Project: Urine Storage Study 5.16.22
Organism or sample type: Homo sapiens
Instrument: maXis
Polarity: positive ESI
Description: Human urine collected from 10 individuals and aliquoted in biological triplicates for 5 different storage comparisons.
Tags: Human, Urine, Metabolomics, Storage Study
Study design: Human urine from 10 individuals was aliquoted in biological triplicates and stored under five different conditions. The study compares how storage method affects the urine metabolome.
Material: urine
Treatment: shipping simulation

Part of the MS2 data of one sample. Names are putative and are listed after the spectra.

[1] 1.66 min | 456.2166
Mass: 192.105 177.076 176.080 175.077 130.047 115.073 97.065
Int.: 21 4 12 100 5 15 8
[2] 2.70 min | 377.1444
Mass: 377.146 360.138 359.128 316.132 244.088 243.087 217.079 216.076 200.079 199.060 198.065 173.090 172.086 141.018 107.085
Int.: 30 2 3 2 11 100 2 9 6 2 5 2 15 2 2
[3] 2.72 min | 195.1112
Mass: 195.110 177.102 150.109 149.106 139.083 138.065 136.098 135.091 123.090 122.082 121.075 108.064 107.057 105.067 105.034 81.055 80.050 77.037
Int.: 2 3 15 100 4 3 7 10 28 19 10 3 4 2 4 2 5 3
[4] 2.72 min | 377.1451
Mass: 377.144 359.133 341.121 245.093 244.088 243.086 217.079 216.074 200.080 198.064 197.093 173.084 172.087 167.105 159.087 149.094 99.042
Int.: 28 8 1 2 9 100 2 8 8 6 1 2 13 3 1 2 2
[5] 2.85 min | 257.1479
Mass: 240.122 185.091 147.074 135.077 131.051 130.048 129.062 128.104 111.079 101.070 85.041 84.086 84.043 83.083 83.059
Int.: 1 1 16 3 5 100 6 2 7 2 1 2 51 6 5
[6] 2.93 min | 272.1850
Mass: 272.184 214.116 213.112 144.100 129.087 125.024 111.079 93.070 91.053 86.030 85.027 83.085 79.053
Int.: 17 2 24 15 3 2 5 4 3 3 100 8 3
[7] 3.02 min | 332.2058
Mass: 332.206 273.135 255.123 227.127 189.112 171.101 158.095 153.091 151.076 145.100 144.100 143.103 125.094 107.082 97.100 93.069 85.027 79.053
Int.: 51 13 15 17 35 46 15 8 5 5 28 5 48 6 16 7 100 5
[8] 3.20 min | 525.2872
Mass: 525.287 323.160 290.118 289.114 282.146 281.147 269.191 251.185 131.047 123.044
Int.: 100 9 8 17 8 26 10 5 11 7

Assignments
1 (456.2166): Not annotated.
2 (377.1444): Neutral formula C17H20N4O6 ([M+H]+); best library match Riboflavin, SMILES C(O)(C(O)CO)C(O)Cn1c2nc(=O)[nH]c(=O)c-2nc2cc(C)c(C)cc21.
Peaks: 377.146 = precursor; 200.079 = C11H10N3O+; 198.065 = C11H8N3O+; 172.086 = C10H10N3+
3 (195.1112): C10H15N2O2+; most likely C10H14N2O2 as [M+H]+. No structure assigned. Likely class: Diazines. Confidence 0.96.
Chance of each structure for C10H14N2O2 [M+H]+: 0.10 4-(5,6-dimethylpyrazin-2-yl)butanoic acid, Cc1ncc(CCCC(=O)O)nc1C; 0.07 Cc1cnc(C)c(CCCC(=O)O)n1 (in silico); 0.04 Cc1cnc(CCCC(=O)O)c(C)n1 (in silico); 0.79 other
Peaks: 195.110 = precursor; 149.106 = C9H13N2+; 135.091 = C8H11N2+; 123.090 = C7H11N2+; 122.082 = C7H10N2+•; 121.075 = C7H9N2+; 80.050 = C5H6N+
4 (377.1451): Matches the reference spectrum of Riboflavin. Formula C17H20N4O6, ion [M+H]+, structure Cc1cc2nc3c(=O)[nH]c(=O)nc-3n(CC(O)C(O)C(O)CO)c2cc1C.
Peaks: 377.144 = precursor; 359.133 = C17H19N4O5+; 341.121 = C17H17N4O4+; 200.080 = C11H10N3O+; 198.064 = C11H8N3O+; 172.087 = C12H12O+•; 99.042 = C5H7O2+
5 (257.1479): C12H21N2O4+; most likely C12H20N2O4 as [M+H]+. No structure assigned. Confidence 0.72.
Chance of each structure for C12H20N2O4 [M+H]+: 0.17 N(2)-[(2E)-3-methylhex-2-enoyl]-glutamine, CCCC(C)=CC(=O)NC(CCC(N)=O)C(=O)O; 0.06 5-amino-2-(hept-2-enoylamino)-5-oxopentanoic acid, CCCCC=CC(=O)NC(CCC(N)=O)C(=O)O (in silico); 0.77 other
Peaks: 130.048 = C5H8NO3+; 111.079 = C7H11O+; 84.043 = C4H6NO+; 83.059 = C4H7N2+
6 (272.1850): [M+H]+ of CAR 7:1, C14H25NO4 (rule-based lipid annotation). Double-bond position and branching are not determined.
Peaks: 272.184 = precursor; 144.100 = C7H14NO2+; 111.079 = C7H11O+; 85.027 = C4H5O2+; 83.085 = C6H11+
7 (332.2058): CAR 9:1;O2, C16H29NO6, [M+H]+; acylcarnitine by its class-specific fragments. The places of the oxygens and of any double bond are not determined.
Peaks: 332.206 = precursor; 227.127 = C15H17NO+•; 171.101 = C9H15O3+; 158.095 = C11H12N+; 145.100 = C11H13+; 144.100 = C7H14NO2+; 125.094 = C8H13O+; 97.100 = C7H13+; 93.069 = C7H9+; 85.027 = C4H5O2+; 79.053 = C6H7+
8 (525.2872): No confident match or formula.
